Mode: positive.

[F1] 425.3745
20-100%: 210.1855 [C13H24NO+] / 227.2121 [C13H27N2O+]. 5-20%: 196.1697 [C12H22NO+] / 408.3475 [C25H46NO3+ (loss of NH3)] / 425.3730 [precursor]. 0-5%: 81.0701 / 95.0856 / 163.1477 / 228.1962 [C13H26NO2+] / 390.3367.
Assignment: Tentative composition C25H49N2O3+. Confidence 0.83. Observed at 578 s.

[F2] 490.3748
20-100%: 104.1071 [C5H14NO+] / 490.3742 [precursor]. 5-20%: 132.1021 [C6H14NO2+]. 0-5%: 86.0966 [C5H12N+] / 99.0439 / 123.0806.
Assignment: The ion is C26H52NO7+. Confidence 0.99. Observed at 598 s.

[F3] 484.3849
20-100%: 85.1014 [C6H13+] / 89.0599 [C4H9O2+] / 133.0861 [C6H13O3+]. 5-20%: 123.0805 [C8H11O+] / 177.1125 [C8H17O4+] / 250.1775 / 251.1814 / 270.2785 / 327.2019 [C14H31O8+] / 467.3585 [C24H51O8+ (loss of NH3)].
Assignment: C24H54NO8+; most likely C24H50O8 as [M+NH4]+. No structure assigned. Confidence 0.97. Observed at 612 s.
Ranked candidates for C24H50O8 [M+NH4]+: CCCCCCCCCCOCCOCCOCCOCCOCCOCCOCCO: 50%; something else: 50%

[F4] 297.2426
20-100%: 95.0857 [C7H11+] / 109.1014 [C8H13+] / 121.1013 [C9H13+] / 123.1169 [C9H15+] / 137.0963 [C9H13O+] / 149.1327 [C11H17+] / 233.2268 [C17H29+ (loss of CH2O2 + H2O)] / 279.2322 [C18H31O2+ (loss of H2O)]. 5-20%: 81.0701 [C6H9+] / 261.2216 [C18H29O+ (loss of 2 H2O)].
Assignment: C18H33O3+; most likely C18H32O3 as [M+H]+. No structure assigned. Confidence 0.76. Observed at 608 s.

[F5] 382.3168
20-100%: 89.0598 [C4H9O2+] / 133.0861 [C6H13O3+] / 239.1490 [C10H23O6+] / 365.2904 [C19H41O6+ (loss of NH3)]. 5-20%: 85.1014 [C6H13+] / 177.1124 [C8H17O4+] / 215.2008 / 261.1860 / 319.2269. 0-5%: 151.0965 [C6H15O4+].
Assignment: C19H44NO6+; most likely C19H40O6 as [M+NH4]+. No structure assigned. Likely class: Organooxygen compounds. Confidence 0.98. Observed at 594 s.
Ranked candidates for C19H40O6 [M+NH4]+: 3,6,9,12,15-Pentaoxatetracosan-1-ol, CCCCCCCCCOCCOCCOCCOCCOCCO: 30%; CC(C)CCCCCCOCCOCCOCCOCCOCCO: 5%; CCCCCC(C)CCOCCOCCOCCOCCOCCO: 3%; something else: 62%

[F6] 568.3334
20-100%: 81.0338 [C5H5O+] / 89.0599 [C4H9O2+] / 95.0856 [C7H11+] / 109.0286 [C6H5O2+] / 127.0392 [C6H7O3+] / 133.0862 [C6H13O3+] / 177.1122 [C8H17O4+] / 183.1745 [C12H23O+] / 229.0712 [C10H13O6+] / 369.2264.
Assignment: C26H50NO12+; most likely C26H46O12 as [M+NH4]+. No structure assigned. Likely class: Saccharolipids. Confidence 0.91. Observed at 597 s.

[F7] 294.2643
20-100%: 89.0598 / 133.0860 / 151.0966 [C6H15O4+] / 277.2377 [C15H33O4+ (loss of NH3)]. 5-20%: 85.1013 [C6H13+]. 0-5%: 107.0704 [C4H11O3+] / 215.2008.
Assignment: C15H36NO4+; most likely C15H32O4 as [M+NH4]+. No structure assigned. Likely class: Organooxygen compounds. Confidence 0.99. Observed at 594 s.
Ranked candidates for C15H32O4 [M+NH4]+: 2-[2-(2-nonoxyethoxy)ethoxy]ethanol, CCCCCCCCCOCCOCCOCCO: 45%; 2-[2-[2-(7-methyloctoxy)ethoxy]ethoxy]ethanol, CC(C)CCCCCCOCCOCCOCCO: 4%; something else: 51%

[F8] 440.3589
20-100%: 89.0599 [C4H9O2+] / 133.0862 [C6H13O3+] / 283.1756 [C12H27O7+]. 5-20%: 85.1014 [C6H13+] / 177.1125 [C8H17O4+] / 229.2165 [C14H29O2+] / 423.3321 [C22H47O7+ (loss of NH3)]. 0-5%: 87.0443 / 195.1230 / 273.2432.
Assignment: C22H50NO7+; most likely C22H46O7 as [M+NH4]+. No structure assigned. Likely class: Organooxygen compounds. Confidence 1.00. Observed at 612 s.
Ranked candidates for C22H46O7 [M+NH4]+: CCCCCCCCCCOCCOCCOCCOCCOCCOCCO: 45%; CC(C)CCCCCCCOCCOCCOCCOCCOCCOCCO: 6%; something else: 49%

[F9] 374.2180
20-100%: 107.0858 [C8H11+] / 135.0806 [C9H11O+] / 149.0965 [C10H13O+] / 177.0912 [C11H13O2+] / 195.1018 [C11H15O3+] / 374.2169 [precursor]. 5-20%: 85.0288 [C4H5O2+] / 97.0649 [C6H9O+] / 123.0806 [C8H11O+] / 183.1384 [C11H19O2+].
Assignment: Tentative composition C18H32NO7+. Confidence 0.88. Observed at 584 s.

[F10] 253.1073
20-100%: 95.0855 [C7H11+] / 165.0549 [C9H9O3+ (loss of C4H8O2)] / 179.1068 [C11H15O2+ (loss of C2H2O3)] / 207.1018 [C12H15O3+ (loss of CH2O2)] / 221.1538 / 235.0947 / 235.1701 / 235.2058. 5-20%: 81.0702 [C6H9+] / 119.0858 [C9H11+].
Assignment: The ion is C13H17O5+. Confidence 1.00. Observed at 570 s.

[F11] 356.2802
20-100%: 109.1013 [C8H13+] / 127.1119 [C8H15O+] / 155.1068 [C9H15O2+] / 207.1746 [C14H23O+] / 293.2477 [C19H33O2+ (loss of CH5NO2)] / 321.2427 [C20H33O3+ (loss of H2O + NH3)]. 5-20%: 189.1639 [C14H21+] / 235.2058 [C16H27O+] / 275.2371 [C19H31O+ (loss of CH7NO3)] / 339.2527 [C20H35O4+ (loss of NH3)].
Assignment: C20H38NO4+; most likely C20H34O4 as [M+NH4]+. No structure assigned. Confidence 0.99. Observed at 595 s.

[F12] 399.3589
20-100%: 130.0864 [C6H12NO2+] / 228.1962 [C13H26NO2+] / 399.3587 [precursor]. 0-5%: 116.0707 / 325.3216.
Assignment: C23H47N2O3+; most likely C23H46N2O3 as [M+H]+. No structure assigned. Likely class: Carboxylic acids and derivatives. Confidence 0.96. Observed at 578 s.

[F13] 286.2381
20-100%: 254.2117 [C15H28NO2+ (loss of CH4O)]. 5-20%: 81.0701 [C6H9+] / 95.0856 [C7H11+] / 109.1013 [C8H13+] / 121.1013 [C9H13+] / 135.1169 [C10H15+] / 191.1797 [C14H23+ (loss of C2H9NO3)] / 208.2063 [C14H26N+ (loss of C2H6O3)] / 209.1902 [C14H25O+ (loss of C2H7NO2)] / 236.2010 [C15H26NO+ (loss of CH6O2)].
Assignment: The ion is C16H32NO3+. Confidence 1.00. Observed at 590 s.

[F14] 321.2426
20-100%: 95.0856 [C7H11+] / 107.0856 [C8H11+] / 109.1013 [C8H13+] / 121.1013 [C9H13+] / 123.1169 [C9H15+] / 149.1327 [C11H17+] / 175.1483 [C13H19+] / 257.2267 [C19H29+ (loss of CH2O2 + H2O)] / 285.2216 [C20H29O+ (loss of 2 H2O)] / 303.2321 [C20H31O2+ (loss of H2O)].
Assignment: The ion is C20H33O3+. Confidence 1.00. Observed at 607 s.

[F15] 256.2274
20-100%: 81.0701 [C6H9+] / 83.0857 [C6H11+] / 95.0856 [C7H11+] / 97.1013 [C7H13+] / 109.1013 [C8H13+] / 111.1169 [C8H15+] / 121.1013 [C9H13+] / 203.1796 [C15H23+ (loss of 2 H2O + NH3)] / 221.1902 [C15H25O+ (loss of H2O + NH3)] / 256.2273 [precursor].
Assignment: The ion is C15H30NO2+. Confidence 0.99. Observed at 600 s.

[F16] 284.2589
20-100%: 83.0857 [C6H11+] / 95.0856 [C7H11+] / 97.1013 [C7H13+] / 109.1012 [C8H13+] / 111.1170 [C8H15+] / 175.1484 / 193.1589 / 249.2214 [C17H29O+ (loss of H2O + NH3)] / 267.2321 [C17H31O2+ (loss of NH3)] / 284.2602 [precursor].
Assignment: The ion is C17H34NO2+. Confidence 1.00. Observed at 598 s.

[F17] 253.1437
20-100%: 95.0856 [C7H11+] / 97.0650 [C6H9O+] / 111.0806 [C7H11O+] / 123.0807 [C8H11O+] / 151.0757 [C9H11O2+] / 167.1069 [C10H15O2+ (loss of C4H6O2)] / 169.0862 [C9H13O3+ (loss of C5H8O)] / 197.1536 [C12H21O2+ (loss of C2O2)] / 207.1381 [C13H19O2+ (loss of CH2O2)] / 211.1331 [C12H19O3+ (loss of C2H2O)].
Assignment: The ion is C14H21O4+. Confidence 1.00. Observed at 593 s.

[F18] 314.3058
20-100%: 296.2951 [C19H38NO+ (loss of H2O)] / 314.3057 [precursor]. 5-20%: 86.0602 [C4H8NO+] / 100.0758 [C5H10NO+].
Assignment: C19H40NO2+; most likely C19H39NO2 as [M+H]+. No structure assigned. Confidence 0.90. Observed at 581 s.

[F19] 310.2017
20-100%: 131.0857 [C10H11+] / 149.0963 [C10H13O+] / 203.1068 / 237.1125 [C13H17O4+ (loss of C4H11N)] / 247.1696 [C16H23O2+ (loss of CH5NO2)] / 265.1801 [C16H25O3+ (loss of CH3NO)] / 275.1645 [C17H23O3+ (loss of H2O + NH3)] / 293.1751 [C17H25O4+ (loss of NH3)]. 5-20%: 191.1069 [C12H15O2+] / 193.1226 [C12H17O2+].
Assignment: C17H28NO4+; most likely C17H24O4 as [M+NH4]+. No structure assigned. Confidence 0.98. Observed at 585 s.

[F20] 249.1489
20-100%: 85.0650 [C5H9O+] / 135.0806 [C9H11O+] / 149.0599 [C9H9O2+]. 5-20%: 107.0493 [C7H7O+] / 175.1120 [C12H15O+ (loss of C3H6O2)] / 249.1487 [precursor].
Assignment: The ion is C15H21O3+. Confidence 1.00. Observed at 581 s.

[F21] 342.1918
20-100%: 149.0963 [C10H13O+] / 167.0341 [C8H7O4+] / 223.0968 [C12H15O4+] / 225.1125 [C12H17O4+] / 251.0917 / 269.1023 [C13H17O6+ (loss of C4H11N)] / 286.1289 [C13H20NO6+ (loss of C4H8)]. 5-20%: 155.0705 [C8H11O3+] / 161.0963 [C11H13O+] / 209.1539 [C13H21O2+].
Assignment: The ion is C17H28NO6+. Confidence 0.97. Observed at 579 s.

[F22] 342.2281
20-100%: 149.0964 [C10H13O+] / 229.1593 [C16H21O+] / 247.1696 [C16H23O2+ (loss of C2H9NO3)] / 275.1646 [C17H23O3+ (loss of CH9NO2)] / 279.1959 [C17H27O3+ (loss of CH5NO2)] / 293.1752 [C17H25O4+ (loss of CH7NO)] / 297.2981 / 325.2016 [C18H29O5+ (loss of NH3)]. 5-20%: 191.1068 / 257.1540 [C17H21O2+ (loss of CH11NO3)].
Assignment: C18H32NO5+; most likely C18H28O5 as [M+NH4]+. No structure assigned. Confidence 0.98. Observed at 596 s.

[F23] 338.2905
20-100%: 89.0599 / 133.0861 / 195.1229 [C8H19O5+] / 321.2640 [C17H37O5+ (loss of NH3)]. 5-20%: 85.1014 [C6H13+] / 107.0704 [C4H11O3+] / 151.0967 [C6H15O4+] / 177.1124. 0-5%: 215.2006.
Assignment: C17H40NO5+; most likely C17H36O5 as [M+NH4]+. No structure assigned. Likely class: Organooxygen compounds. Confidence 1.00. Observed at 594 s.
Ranked candidates for C17H36O5 [M+NH4]+: 2-[2-[2-(2-nonoxyethoxy)ethoxy]ethoxy]ethanol, CCCCCCCCCOCCOCCOCCOCCO: 34%; 2-[2-[2-[2-(7-methyloctoxy)ethoxy]ethoxy]ethoxy]ethanol, CC(C)CCCCCCOCCOCCOCCOCCO: 6%; something else: 60%

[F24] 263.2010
20-100%: 93.0701 [C7H9+] / 95.0857 [C7H11+] / 105.0700 [C8H9+] / 113.0962 [C7H13O+] / 119.0857 [C9H11+] / 121.1013 [C9H13+] / 131.0858 [C10H11+] / 145.1013 [C11H13+] / 147.1170 [C11H15+] / 187.1483 [C14H19+ (loss of C3H8O2)].
Assignment: The ion is C17H27O2+. Confidence 1.00. Observed at 596 s.

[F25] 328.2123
20-100%: 149.0963 [C10H13O+] / 181.1226 [C11H17O2+] / 191.1068 / 265.1801 [C16H25O3+ (loss of CH5NO2)] / 275.2009 / 283.1911 [C16H27O4+ (loss of CH3NO)] / 293.2113 / 311.1854 [C17H27O5+ (loss of NH3)] / 328.2150 [precursor]. 5-20%: 311.2219.
Assignment: C17H30NO5+; most likely C17H26O5 as [M+NH4]+. No structure assigned. Confidence 0.90. Observed at 596 s.

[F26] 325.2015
20-100%: 209.1175 [C12H17O3+] / 237.1125 [C13H17O4+ (loss of C5H12O)]. 5-20%: 109.1012 [C8H13+] / 153.0548 [C8H9O3+] / 181.0496 [C9H9O4+] / 191.1066 [C12H15O2+] / 219.1020 / 279.1954 [C17H27O3+ (loss of CH2O2)] / 293.1753 [C17H25O4+ (loss of CH4O)] / 325.1990 [precursor].
Assignment: Tentative composition C18H29O5+. Confidence 0.76. Observed at 590 s.

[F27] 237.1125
20-100%: 111.0442 [C6H7O2+] / 153.0549 [C8H9O3+ (loss of C5H8O)] / 181.0497 [C9H9O4+ (loss of C4H8)] / 191.1068 [C12H15O2+ (loss of CH2O2)] / 209.1174 [C12H17O3+ (loss of CO)] / 237.1122 [precursor]. 5-20%: 125.0598 [C7H9O2+] / 163.0390 [C9H7O3+ (loss of C4H10O)] / 181.1226 [C11H17O2+ (loss of C2O2)] / 195.1014 [C11H15O3+ (loss of C2H2O)].
Assignment: The ion is C13H17O4+. Confidence 0.99. Observed at 599 s.

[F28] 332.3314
20-100%: 119.0857 [C9H11+] / 332.3321 [precursor]. 5-20%: 91.0543 [C7H7+] / 212.2374 [C14H30N+]. 0-5%: 109.1012 / 214.2525 / 223.1329 / 240.2695 / 276.1598.
Assignment: The ion is C23H42N+. Likely class: Benzene and substituted derivatives. Confidence 1.00. Observed at 601 s.

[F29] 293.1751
20-100%: 191.1069 [C12H15O2+] / 193.1226 / 247.1696 [C16H23O2+ (loss of CH2O2)] / 275.1645 [C17H23O3+ (loss of H2O)] / 293.1753 [precursor]. 5-20%: 131.0857 [C10H11+] / 179.1069 / 219.1020 [C13H15O3+ (loss of C4H10O)] / 219.1747 [C15H23O+ (loss of C2H2O3)] / 257.1539 [C17H21O2+ (loss of 2 H2O)].
Assignment: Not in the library, but it fragments like Terrecyclic Acid (C=C1C(=O)CC2C3CCC(C(=O)O)C12CC3(C)C) offset by +44.0262 = +C2H4O. That gives C17H24O4 ([M+H]+). Treat the relationship as a lead only. Observed at 585 s.

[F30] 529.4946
20-100%: 242.2117 [C14H28NO2+] / 270.2794 [C17H36NO+]. 5-20%: 88.0758 [C4H10NO+] / 210.1853 [C13H24NO+] / 288.2899 [C17H38NO2+] / 497.4682 [C30H61N2O3+ (loss of CH4O)]. 0-5%: 95.0856 [C7H11+] / 109.1012 / 175.1483 / 225.1853.
Assignment: Tentative composition C31H65N2O4+. Confidence 0.53. Observed at 595 s.

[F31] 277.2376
20-100%: 89.0599 / 133.0861 / 151.0967 [C6H15O4+]. 5-20%: 85.1014 [C6H13+]. 0-5%: 107.0705 [C4H11O3+].
Assignment: The ion is C15H33O4+. Likely class: Organooxygen compounds. Confidence 1.00. Observed at 593 s.

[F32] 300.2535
20-100%: 81.0702 [C6H9+] / 83.0858 [C6H11+] / 95.0856 [C7H11+] / 103.0755 [C5H11O2+] / 163.1483 [C12H19+] / 181.1589 [C12H21O+] / 198.1854 [C12H24NO+] / 265.2156 [C17H29O2+ (loss of H2O + NH3)] / 282.2795 / 300.2529 [precursor].
Assignment: The ion is C17H34NO3+. Confidence 0.99. Observed at 607 s.

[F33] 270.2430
20-100%: 238.2168 [C15H28NO+ (loss of CH4O)] / 270.2432 [precursor]. 5-20%: 81.0701 [C6H9+] / 83.0858 [C6H11+] / 95.0857 [C7H11+] / 97.1013 [C7H13+] / 109.1015 [C8H13+] / 121.1013 [C9H13+] / 210.1209 / 238.1156.
Assignment: The ion is C16H32NO2+. Confidence 1.00. Observed at 601 s.

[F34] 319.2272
20-100%: 261.1852 [C17H25O2+ (loss of C3H6O)]. 5-20%: 97.0649 [C6H9O+] / 107.0856 [C8H11+] / 233.1540 [C15H21O2+ (loss of C5H10O)] / 301.2165 [C20H29O2+ (loss of H2O)] / 319.2269 [precursor]. 0-5%: 109.1013 [C8H13+] / 121.1013 [C9H13+] / 147.1170 / 233.1889.
Assignment: The ion is C20H31O3+. Confidence 1.00. Observed at 586 s.

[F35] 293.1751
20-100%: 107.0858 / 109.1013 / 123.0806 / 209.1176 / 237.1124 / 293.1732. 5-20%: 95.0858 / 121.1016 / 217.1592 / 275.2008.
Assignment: Unknown. Observed at 591 s.

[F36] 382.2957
20-100%: 261.1853 / 319.2272 [C20H31O3+ (loss of C2H9NO)]. 5-20%: 109.1013 [C8H13+] / 233.1539 / 301.2167 [C20H29O2+ (loss of C2H11NO2)]. 0-5%: 107.0856 [C8H11+] / 121.1014 / 147.1169 / 155.1068 / 382.2932 [precursor].
Assignment: C22H40NO4+; most likely C22H36O4 as [M+NH4]+. No structure assigned. Confidence 0.90. Observed at 587 s.

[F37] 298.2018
20-100%: 137.0963 [C9H13O+] / 179.1069 [C11H15O2+]. 5-20%: 141.0548 [C7H9O3+] / 197.1175 [C11H17O3+]. 0-5%: 239.2371 / 263.1649 / 281.1753 / 298.2014 [precursor].
Assignment: The ion is C16H28NO4+. Confidence 1.00. Observed at 583 s.

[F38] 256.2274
20-100%: 81.0702 [C6H9+] / 83.0858 [C6H11+] / 95.0857 [C7H11+] / 97.1014 [C7H13+] / 109.1014 [C8H13+] / 111.1170 [C8H15+] / 121.1014 [C9H13+] / 203.1799 [C15H23+ (loss of 2 H2O + NH3)] / 221.1906 [C15H25O+ (loss of H2O + NH3)] / 256.2277 [precursor].
Assignment: The ion is C15H30NO2+. Confidence 0.99. Observed at 572 s.

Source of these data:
Source given for the study: Ocean Environmental Samples
Instrument: Q Exactive
Sample metadata: method: Q Exactive LC-MS
Data set: 220420 PlumesBlooms EnvMetabOrbi
MassIVE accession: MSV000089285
